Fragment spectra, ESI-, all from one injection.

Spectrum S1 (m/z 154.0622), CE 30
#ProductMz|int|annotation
154.063|100|C6H8N3O2- precursor
110.025|28|C5H4NO2- loss of CH4N2
93.046|19|C5H5N2- loss of CH3NO2
137.035|15|C6H5N2O2- loss of NH3
Annotation: Ion formula C6H8N3O2-; adduct and structure open. Confidence 1.00. It comes off at 5.6 min.

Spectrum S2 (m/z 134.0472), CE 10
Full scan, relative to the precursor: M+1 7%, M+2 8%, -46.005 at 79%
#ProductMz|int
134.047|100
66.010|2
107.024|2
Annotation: Ion formula C5H4N5-; adduct and structure open. Confidence 1.00. It comes off at 5.6 min.

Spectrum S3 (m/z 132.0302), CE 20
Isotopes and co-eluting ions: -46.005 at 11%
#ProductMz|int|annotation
132.031|100|C4H6NO4- precursor
88.040|37|C3H6NO2- loss of CO2
115.004|23|C4H3O4- loss of NH3
68.906|11|
Annotation: Ion formula C4H6NO4-; adduct and structure open. Confidence 1.00. It comes off at 5.6 min.

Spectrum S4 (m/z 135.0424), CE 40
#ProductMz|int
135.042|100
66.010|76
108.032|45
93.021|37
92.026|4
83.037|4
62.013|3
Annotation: Likely formula C4H4N6 ([M-H]-, ion C4H3N6-). Confidence 0.97. It comes off at 5.7 min.

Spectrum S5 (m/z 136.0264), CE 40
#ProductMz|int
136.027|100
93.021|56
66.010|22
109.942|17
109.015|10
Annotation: Likely formula C4H3N5O ([M-H]-, ion C4H2N5O-). Confidence 0.99. It comes off at 5.7 min.

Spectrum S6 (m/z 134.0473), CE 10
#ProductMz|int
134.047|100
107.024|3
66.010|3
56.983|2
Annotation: Ion formula C5H4N5-; adduct and structure open. Confidence 0.99. It comes off at 5.7 min.

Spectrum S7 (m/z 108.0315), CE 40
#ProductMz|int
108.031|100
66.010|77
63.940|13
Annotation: Ion formula C3H2N5-; adduct and structure open. May be an in-source fragment. Confidence 0.94. It comes off at 5.7 min.

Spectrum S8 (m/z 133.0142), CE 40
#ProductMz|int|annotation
115.004|100|C4H3O4- loss of H2O
71.014|63|C3H3O2- loss of CH2O3
133.014|61|C4H5O5- precursor
72.993|22|C2HO3- loss of C2H4O2
89.025|11|C3H5O3- loss of CO2
112.856|9|
84.088|9|
108.949|8|
Annotation: Ion formula C4H5O5-; adduct and structure open. Confidence 1.00. It comes off at 5.8 min.

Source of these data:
Instrument: Thermo Orbitrap Exploris 120
This injection: run type: pooled QC; chromatography: HILIC; Atlantis Premier BEH Z-HILIC Column (2.1 × 100 mm, 1.7 μm); material: Colon
Dataset: Metabolic Flux Analysis of Glycolysis and the Pentose Phosphate Pathway Using U-¹³C-Glucose Stable Isotope Tracing in WT type and TIGAR-knockout HIEC-6 cells
